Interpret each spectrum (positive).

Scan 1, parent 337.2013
235.133 / 100 C14H19O3+, 337.201 / 89 C19H29O5+ precursor, 151.076 / 37 C9H11O2+, 97.029 / 35 C5H5O2+, 207.138 / 18 C13H19O2+, 189.128 / 14 C13H17O+, 259.133 / 14 C16H19O3+, 217.123 / 13 C14H17O2+, 319.154 / 13, 175.112 / 12 C12H15O+, 305.175 / 11 C18H25O4+, 133.101 / 11 C10H13+, 171.117 / 10 C13H15+, 319.191 / 10 C19H27O4+, 273.149 / 10 C17H21O3+, 161.096 / 10 C11H13O+, 157.101 / 10 C12H13+, 119.086 / 10 C9H11+, 241.123 / 10 C16H17O2+, 213.128 / 9, 145.101 / 9 C11H13+, 231.138 / 9 C15H19O2+
-> Ion formula C19H29O5+; adduct and structure open. Confidence 0.99. tR 435 s.

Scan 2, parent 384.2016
349.165 / 100 C19H25O6+, 367.175 / 71 C19H27O7+, 335.149 / 55 C18H23O6+, 289.144 / 50 C17H21O4+, 321.170 / 48 C18H25O5+, 303.159 / 47 C18H23O4+, 331.154 / 46 C19H23O5+, 317.138 / 45 C18H21O5+, 271.133 / 43 C17H19O3+, 331.191 / 39, 349.202 / 38, 307.154 / 36 C17H23O5+, 243.138 / 35 C16H19O2+, 229.123 / 31, 275.128 / 24 C16H19O4+, 261.149 / 24 C16H21O3+, 257.117 / 23 C16H17O3+, 285.149 / 22 C18H21O3+, 257.154 / 22 C17H21O2+, 367.137 / 22, 187.112 / 21 C13H15O+, 247.133 / 20 C15H19O3+
-> Ion C19H30NO7+, likely [M+NH4]+ of C19H26O7; structure open. Confidence 0.97. tR 434 s.

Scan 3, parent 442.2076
99.044 / 100 C5H7O2+, 117.091 / 94 C6H13O2+, 175.133 / 41 C9H19O3+, 89.060 / 38 C4H9O2+, 407.170 / 38 C21H27O8+, 393.154 / 32 C20H25O8+, 347.149 / 29 C19H23O6+, 375.143 / 28 C20H23O7+, 133.086 / 26 C6H13O3+, 407.208 / 25, 329.138 / 25 C19H21O5+, 361.165 / 24 C20H25O6+, 315.123 / 22 C18H19O5+, 115.076 / 22 C6H11O2+, 329.175 / 22 C20H25O4+, 375.181 / 22, 379.175 / 21 C20H27O7+, 301.144 / 21 C18H21O4+, 425.176 / 21, 365.159 / 21 C19H25O7+, 287.128 / 20, 389.158 / 20
-> Ion C21H32NO9+, likely [M+NH4]+ of C21H28O9; structure open. Confidence 0.95. tR 436 s.

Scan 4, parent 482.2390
217.107 / 100 C10H17O5+, 187.097 / 98 C9H15O4+, 155.071 / 95 C8H11O3+, 111.044 / 61 C6H7O2+, 173.081 / 51 C8H13O4+, 447.206 / 40, 161.081 / 35 C7H13O4+, 143.071 / 35 C7H11O3+, 249.133 / 27 C11H21O6+, 115.075 / 26 C6H11O2+, 129.055 / 24 C6H9O3+, 369.170 / 24 C22H25O5+, 415.178 / 23, 429.186 / 23, 387.181 / 22 C22H27O6+, 401.200 / 22, 83.049 / 21 C5H7O+, 433.200 / 20, 261.131 / 19, 109.065 / 17 C7H9O+, 95.049 / 16 C6H7O+, 107.086 / 16 C8H11+
-> Ion C24H36NO9+, likely [M+NH4]+ of C24H32O9; structure open. Confidence 0.90. tR 435 s.

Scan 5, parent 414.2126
379.176 / 100 C20H27O7+, 347.149 / 78 C19H23O6+, 365.160 / 71 C19H25O7+, 319.154 / 71 C18H23O5+, 301.144 / 65 C18H21O4+, 333.170 / 52 C19H25O5+, 361.165 / 52 C20H25O6+, 287.128 / 44 C17H19O4+, 273.149 / 42 C17H21O3+, 329.139 / 42 C19H21O5+, 397.186 / 41 C20H29O8+, 259.133 / 40, 241.123 / 38, 305.139 / 35 C17H21O5+, 351.181 / 34 C19H27O6+, 255.138 / 33 C17H19O2+, 283.133 / 31 C18H19O3+, 315.160 / 29 C19H23O4+, 337.165 / 28 C18H25O6+, 269.118 / 25 C17H17O3+, 291.160 / 25 C17H23O4+, 245.118 / 25
-> Ion C20H32NO8+, likely [M+NH4]+ of C20H28O8; structure open. Confidence 0.97. tR 436 s.

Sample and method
Source given for the study: environmental samples
MS platform: Q Exactive
Study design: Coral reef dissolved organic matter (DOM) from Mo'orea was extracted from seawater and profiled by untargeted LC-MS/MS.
Setting: coral reef, Mo'orea
Material: seawater DOM (PPL extract)
Method: Q Exactive LC-MS/MS, PPL extract
Dataset: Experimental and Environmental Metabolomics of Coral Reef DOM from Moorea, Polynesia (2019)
